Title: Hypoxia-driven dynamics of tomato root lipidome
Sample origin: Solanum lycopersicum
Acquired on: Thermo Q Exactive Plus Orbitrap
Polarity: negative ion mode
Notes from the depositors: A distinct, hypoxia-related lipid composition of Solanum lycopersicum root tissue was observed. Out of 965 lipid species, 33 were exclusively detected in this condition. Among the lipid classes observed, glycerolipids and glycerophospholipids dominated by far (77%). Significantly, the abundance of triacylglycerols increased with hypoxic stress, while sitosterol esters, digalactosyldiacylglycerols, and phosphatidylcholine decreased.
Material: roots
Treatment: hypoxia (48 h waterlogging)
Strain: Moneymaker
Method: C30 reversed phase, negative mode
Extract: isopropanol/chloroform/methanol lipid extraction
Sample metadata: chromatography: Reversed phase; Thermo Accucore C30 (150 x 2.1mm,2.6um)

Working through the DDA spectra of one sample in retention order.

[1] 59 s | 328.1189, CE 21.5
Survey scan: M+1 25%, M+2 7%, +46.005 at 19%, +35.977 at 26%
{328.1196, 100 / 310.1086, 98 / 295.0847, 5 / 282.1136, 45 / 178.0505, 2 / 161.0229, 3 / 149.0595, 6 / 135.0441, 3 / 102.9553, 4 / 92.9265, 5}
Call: Ion formula C18H18NO5-; adduct and structure open. Estimated probability 1.00.
Peak assignments: 328.1196 = C18H18NO5- precursor; 310.1086 = C18H16NO4- (loss of H2O); 282.1136 = C17H16NO3- (loss of CH2O2)

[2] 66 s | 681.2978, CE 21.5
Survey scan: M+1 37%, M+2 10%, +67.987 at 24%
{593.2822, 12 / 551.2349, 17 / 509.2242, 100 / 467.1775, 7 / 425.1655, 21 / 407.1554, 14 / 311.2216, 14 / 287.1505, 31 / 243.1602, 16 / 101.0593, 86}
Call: C30H49O17-; most likely C29H48O15 as [M+HCOO]-. No structure assigned. Class: Saccharolipids. Estimated probability 0.97.
Chance of each structure for C29H48O15 [M+HCOO]-: 7% CCC(C)C(=O)OC1C(CO)OC(OC2(CO)OC(COC(C)=O)C(O)C2O)C(OC(=O)C(C)CC)C1OC(=O)C(C)CC; 5% CCCCC(=O)OC1C(CO)OC(OC2(CO)OC(CO)C(OC(C)=O)C2O)C(OC(=O)CCCC)C1OC(=O)CCCC; 3% CCC(C)C(=O)OC1C(COC(C)=O)OC(OC2(CO)OC(CO)C(O)C2O)C(OC(=O)C(C)CC)C1OC(=O)C(C)CC (in silico); 85% not listed
Peak assignments: 593.2822 = C27H45O14- (loss of C3H4O3); 551.2349 = C24H39O14-; 509.2242 = C22H37O13-; 467.1775 = C19H31O13-; 425.1655 = C17H29O12-; 407.1554 = C17H27O11-; 287.1505 = C14H23O6-; 243.1602 = C13H23O4-

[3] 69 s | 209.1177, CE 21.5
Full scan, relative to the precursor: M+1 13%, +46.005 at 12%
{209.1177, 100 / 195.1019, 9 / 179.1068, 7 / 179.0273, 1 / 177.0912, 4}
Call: Ion formula C12H17O3-; adduct and structure open. Estimated probability 0.90.
Peak assignments: 209.1177 = C12H17O3- precursor; 195.1019 = C11H15O3- (loss of CH2); 179.1068 = C11H15O2- (loss of CH2O); 177.0912 = C11H13O2- (loss of CH4O)

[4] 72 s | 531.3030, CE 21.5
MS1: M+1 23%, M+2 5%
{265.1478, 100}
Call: Ion formula C24H51O8S2-; adduct and structure open. Class: Organic sulfuric acids and derivatives. This ion alone may not settle the call. Estimated probability 0.98.
Peak assignments: 265.1478 = C12H25O4S-

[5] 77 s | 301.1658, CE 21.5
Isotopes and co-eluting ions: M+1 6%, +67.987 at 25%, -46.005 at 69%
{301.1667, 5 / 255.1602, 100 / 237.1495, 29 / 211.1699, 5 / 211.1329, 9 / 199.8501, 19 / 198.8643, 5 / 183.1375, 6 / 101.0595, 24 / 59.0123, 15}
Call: Ion formula C15H25O6-; adduct and structure open. Estimated probability 0.99.
Peak assignments: 301.1667 = C15H25O6- precursor; 255.1602 = C14H23O4- (loss of CH2O2); 237.1495 = C14H21O3- (loss of CH2O2 + H2O); 211.1699 = C13H23O2- (loss of C2H2O4)

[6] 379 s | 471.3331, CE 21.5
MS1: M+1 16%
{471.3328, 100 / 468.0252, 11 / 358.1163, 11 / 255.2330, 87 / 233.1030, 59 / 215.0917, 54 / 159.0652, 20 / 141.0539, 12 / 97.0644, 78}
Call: Ion formula C26H47O7-; adduct and structure open. Class: Glycerolipids. Estimated probability 0.99.
Peak assignments: 471.3328 = C26H47O7- precursor; 255.2330 = C16H31O2-; 233.1030 = C10H17O6-; 215.0917 = C10H15O5-; 159.0652 = C7H11O4-

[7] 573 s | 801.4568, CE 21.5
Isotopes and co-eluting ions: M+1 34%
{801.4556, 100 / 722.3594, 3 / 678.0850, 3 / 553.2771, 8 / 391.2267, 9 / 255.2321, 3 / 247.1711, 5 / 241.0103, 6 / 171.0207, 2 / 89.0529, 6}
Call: Head-group and chain ions give phosphatidylinositol: PI 16:0_16:4, C41H71O13P, [M-H]-. Chain lengths come from the fragments; sn-positions and double-bond positions are open.
Peak assignments: 801.4556 = C41H70O13P- precursor; 553.2771 = C25H46O11P-; 391.2267 = C26H31O3-; 255.2321 = C16H31O2-; 247.1711 = C16H23O2-; 171.0207 = C7H8O3P-

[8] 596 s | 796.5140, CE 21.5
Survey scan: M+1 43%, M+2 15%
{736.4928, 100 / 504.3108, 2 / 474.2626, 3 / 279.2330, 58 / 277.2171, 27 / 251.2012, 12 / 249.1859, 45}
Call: PC 16:3_18:2, C42H74NO8P, [M+HCOO]-; phosphatidylcholine by its class-specific fragments. Double-bond positions are not determined.
Peak assignments: 736.4928 = C41H71NO8P- (loss of C2H4O2); 279.2330 = C18H31O2-; 277.2171 = C18H29O2-; 251.2012 = C16H27O2-; 249.1859 = C16H25O2-

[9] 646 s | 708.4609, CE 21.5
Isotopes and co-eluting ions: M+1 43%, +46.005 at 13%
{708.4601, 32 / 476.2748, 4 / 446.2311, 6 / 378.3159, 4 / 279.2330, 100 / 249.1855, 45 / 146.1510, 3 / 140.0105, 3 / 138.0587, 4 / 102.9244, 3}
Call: Head-group and chain ions give phosphatidylethanolamine: PE 16:3_18:2, C39H68NO8P, [M-H]-. Double-bond positions are not determined.
Peak assignments: 708.4601 = C39H67NO8P- precursor; 446.2311 = C21H37NO7P-; 378.3159 = C27H40N-; 279.2330 = C18H31O2-; 249.1855 = C16H25O2-

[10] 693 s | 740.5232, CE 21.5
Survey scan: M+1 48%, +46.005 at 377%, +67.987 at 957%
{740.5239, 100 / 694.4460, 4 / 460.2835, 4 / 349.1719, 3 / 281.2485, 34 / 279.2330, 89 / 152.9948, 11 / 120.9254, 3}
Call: C41H75NO8P-; most likely C41H76NO8P as [M-H]-. No structure assigned. Class: Glycerophospholipids. Estimated probability 0.99.
Peak assignments: 740.5239 = C41H75NO8P- precursor; 460.2835 = C23H43NO6P-; 281.2485 = C18H33O2-; 279.2330 = C18H31O2-; 152.9948 = C3H6O5P-

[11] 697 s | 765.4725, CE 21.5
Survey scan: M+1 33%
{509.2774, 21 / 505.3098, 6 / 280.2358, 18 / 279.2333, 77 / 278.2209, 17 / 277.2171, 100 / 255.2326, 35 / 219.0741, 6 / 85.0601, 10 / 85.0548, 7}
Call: C42H70O10P-; most likely C42H71O10P as [M-H]-. No structure assigned. Class: Glycerophospholipids. Estimated probability 0.98.
Peak assignments: 505.3098 = C29H46O5P-; 279.2333 = C18H31O2-; 277.2171 = C18H29O2-; 255.2326 = C16H31O2-

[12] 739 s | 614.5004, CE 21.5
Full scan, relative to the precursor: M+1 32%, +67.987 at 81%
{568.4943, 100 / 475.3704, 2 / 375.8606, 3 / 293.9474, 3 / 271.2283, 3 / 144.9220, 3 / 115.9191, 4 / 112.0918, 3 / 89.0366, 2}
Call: Ion formula C35H68NO7-; adduct and structure open. Estimated probability 0.96.
Peak assignments: 568.4943 = C34H66NO5- (loss of CH2O2)

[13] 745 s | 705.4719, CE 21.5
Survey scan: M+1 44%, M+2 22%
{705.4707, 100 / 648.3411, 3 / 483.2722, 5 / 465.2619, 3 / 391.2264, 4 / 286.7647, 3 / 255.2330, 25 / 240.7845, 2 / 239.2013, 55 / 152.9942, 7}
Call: C37H70O10P-; most likely C37H71O10P as [M-H]-. No structure assigned. Estimated probability 0.99.
Peak assignments: 705.4707 = C37H70O10P- precursor; 483.2722 = C22H44O9P-; 465.2619 = C22H42O8P-; 391.2264 = C19H36O6P-; 255.2330 = C16H31O2-; 239.2013 = C15H27O2-

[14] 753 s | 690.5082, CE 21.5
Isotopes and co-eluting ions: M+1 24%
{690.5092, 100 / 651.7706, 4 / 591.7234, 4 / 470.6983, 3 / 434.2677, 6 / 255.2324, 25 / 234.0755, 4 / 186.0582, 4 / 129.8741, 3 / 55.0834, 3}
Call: Ion formula C37H73NO8P-; adduct and structure open. Class: Glycerophospholipids. Estimated probability 1.00.
Peak assignments: 690.5092 = C37H73NO8P- precursor; 434.2677 = C21H41NO6P-; 255.2324 = C16H31O2-; 234.0755 = C5H17NO7P-

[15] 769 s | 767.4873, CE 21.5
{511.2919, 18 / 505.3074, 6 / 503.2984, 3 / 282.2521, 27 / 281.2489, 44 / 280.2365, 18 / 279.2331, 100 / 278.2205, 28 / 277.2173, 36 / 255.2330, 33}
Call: C42H72O10P-; most likely C42H73O10P as [M-H]-. No structure assigned. Class: Glycerophospholipids. Estimated probability 0.99.
Peak assignments: 505.3074 = C29H46O5P-; 281.2489 = C18H33O2-; 279.2331 = C18H31O2-; 277.2173 = C18H29O2-; 255.2330 = C16H31O2-

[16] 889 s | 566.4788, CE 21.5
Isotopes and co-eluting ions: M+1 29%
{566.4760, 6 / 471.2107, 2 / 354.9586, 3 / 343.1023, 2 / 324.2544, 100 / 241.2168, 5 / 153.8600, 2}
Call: C34H64NO5-; most likely C34H65NO5 as [M-H]-. No structure assigned. Class: Carboxylic acids and derivatives. Estimated probability 0.99.
Chance of each structure for C34H65NO5 [M-H]-: 46% CC(C)CCCCCCCCCCCC(=O)OC(CCCCCCCCCCCC(C)C)CC(=O)NCC(=O)O; 8% NAGly 15:0/17:0, CCCCCCCCCCCCCCC(=O)OC(CCCCCCCC)CCCCCCCC(=O)NCC(=O)O; 46% not listed
Peak assignments: 566.4760 = C34H64NO5- precursor; 324.2544 = C19H34NO3-; 241.2168 = C15H29O2-

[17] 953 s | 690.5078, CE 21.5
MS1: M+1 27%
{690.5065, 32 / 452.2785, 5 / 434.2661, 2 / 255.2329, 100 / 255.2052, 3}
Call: Level 3: PE 16:0_16:0 | C37H74NO8P | [M-H]-. The spectrum gives chain length, not branching or attachment site.
Peak assignments: 690.5065 = C37H73NO8P- precursor; 452.2785 = C21H43NO7P-; 255.2329 = C16H31O2-

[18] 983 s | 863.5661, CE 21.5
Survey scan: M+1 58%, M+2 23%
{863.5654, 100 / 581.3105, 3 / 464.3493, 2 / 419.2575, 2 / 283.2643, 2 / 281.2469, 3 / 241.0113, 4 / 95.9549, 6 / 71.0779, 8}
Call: phosphatidylinositol; PI 18:0_18:1; C45H85O13P; [M-H]-. Chain lengths come from the fragments; sn-positions and double-bond positions are open.
Peak assignments: 863.5654 = C45H84O13P- precursor; 581.3105 = C27H50O11P-; 464.3493 = C28H48O5-•; 419.2575 = C21H40O6P-; 283.2643 = C18H35O2-; 241.0113 = C6H10O8P-

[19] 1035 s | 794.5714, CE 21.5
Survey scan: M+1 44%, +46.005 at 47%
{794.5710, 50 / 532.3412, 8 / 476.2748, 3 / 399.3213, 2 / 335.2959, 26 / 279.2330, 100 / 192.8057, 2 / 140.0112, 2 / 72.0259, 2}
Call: [M-H]- of PE 18:2_22:2, C45H82NO8P (rule-based lipid annotation).
Peak assignments: 794.5710 = C45H81NO8P- precursor; 532.3412 = C27H51NO7P-; 335.2959 = C22H39O2-; 279.2330 = C18H31O2-

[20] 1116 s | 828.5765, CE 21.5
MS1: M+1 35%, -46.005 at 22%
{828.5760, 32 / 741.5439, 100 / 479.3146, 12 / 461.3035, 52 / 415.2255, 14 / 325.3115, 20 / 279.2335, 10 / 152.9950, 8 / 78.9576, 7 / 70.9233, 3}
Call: phosphatidylserine; PS 18:2_21:0; C45H84NO10P; [M-H]-.
Peak assignments: 828.5760 = C45H83NO10P- precursor; 741.5439 = C42H78O8P- (loss of C3H5NO2); 479.3146 = C24H48O7P-; 461.3035 = C24H46O6P-; 415.2255 = C21H36O6P-; 325.3115 = C21H41O2-; 279.2335 = C18H31O2-; 152.9950 = C3H6O5P-

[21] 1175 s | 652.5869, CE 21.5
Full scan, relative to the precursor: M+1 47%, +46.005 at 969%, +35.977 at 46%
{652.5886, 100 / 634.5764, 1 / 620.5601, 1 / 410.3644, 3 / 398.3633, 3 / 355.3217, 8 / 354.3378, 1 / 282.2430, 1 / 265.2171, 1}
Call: Ion formula C40H78NO5-; adduct and structure open. Class: Sphingolipids. Estimated probability 0.99.
Peak assignments: 652.5886 = C40H78NO5- precursor; 634.5764 = C40H76NO4- (loss of H2O); 410.3644 = C25H48NO3-; 398.3633 = C24H48NO3-; 355.3217 = C22H43O3-; 354.3378 = C22H44NO2-; 282.2430 = C17H32NO2-; 265.2171 = C17H29O2-

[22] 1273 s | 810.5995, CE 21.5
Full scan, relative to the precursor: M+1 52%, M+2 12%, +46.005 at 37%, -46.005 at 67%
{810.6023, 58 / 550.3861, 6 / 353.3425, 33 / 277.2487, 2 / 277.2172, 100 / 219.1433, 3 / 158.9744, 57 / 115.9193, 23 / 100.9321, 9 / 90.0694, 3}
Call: Ion formula C46H85NO8P-; adduct and structure open. Estimated probability 0.98.
Peak assignments: 810.6023 = C46H85NO8P- precursor; 550.3861 = C28H57NO7P-; 353.3425 = C23H45O2-; 277.2172 = C18H29O2-

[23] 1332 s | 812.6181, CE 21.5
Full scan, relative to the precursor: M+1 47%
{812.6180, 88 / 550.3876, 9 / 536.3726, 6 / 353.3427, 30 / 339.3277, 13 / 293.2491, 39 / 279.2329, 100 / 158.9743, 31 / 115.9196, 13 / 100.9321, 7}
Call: Lipid: PE 41:2 (C46H88NO8P, [M-H]-). Only the total of carbons and double bonds is known.
Peak assignments: 812.6180 = C46H87NO8P- precursor; 550.3876 = C28H57NO7P-; 536.3726 = C27H55NO7P-; 353.3427 = C23H45O2-; 339.3277 = C22H43O2-; 293.2491 = C19H33O2-; 279.2329 = C18H31O2-

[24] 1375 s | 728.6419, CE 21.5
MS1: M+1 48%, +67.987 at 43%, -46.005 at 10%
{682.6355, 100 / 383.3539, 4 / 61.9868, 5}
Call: Ion formula C43H86NO7-; adduct and structure open. Class: Sphingolipids. Estimated probability 0.97.
Peak assignments: 682.6355 = C42H84NO5- (loss of CH2O2)

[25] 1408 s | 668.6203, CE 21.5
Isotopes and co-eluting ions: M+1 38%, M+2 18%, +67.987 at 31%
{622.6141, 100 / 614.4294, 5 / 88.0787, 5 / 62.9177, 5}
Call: Ion formula C41H82NO5-; adduct and structure open. Class: Sphingolipids. Estimated probability 0.99.
Peak assignments: 622.6141 = C40H80NO3- (loss of CH2O2)

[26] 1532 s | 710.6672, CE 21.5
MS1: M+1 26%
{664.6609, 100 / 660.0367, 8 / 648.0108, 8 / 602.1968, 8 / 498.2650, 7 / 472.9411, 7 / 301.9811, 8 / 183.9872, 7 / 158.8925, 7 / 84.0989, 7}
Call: Ion formula C44H88NO5-; adduct and structure open. Class: Sphingolipids. Estimated probability 0.98.
Peak assignments: 664.6609 = C43H86NO3- (loss of CH2O2)

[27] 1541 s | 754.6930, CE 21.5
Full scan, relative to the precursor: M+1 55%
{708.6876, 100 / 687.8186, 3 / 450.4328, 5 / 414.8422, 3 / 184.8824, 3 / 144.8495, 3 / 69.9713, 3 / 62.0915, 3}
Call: Ion formula C46H92NO6-; adduct and structure open. Class: Sphingolipids. Estimated probability 0.97.
Peak assignments: 708.6876 = C45H90NO4- (loss of CH2O2); 450.4328 = C29H56NO2-
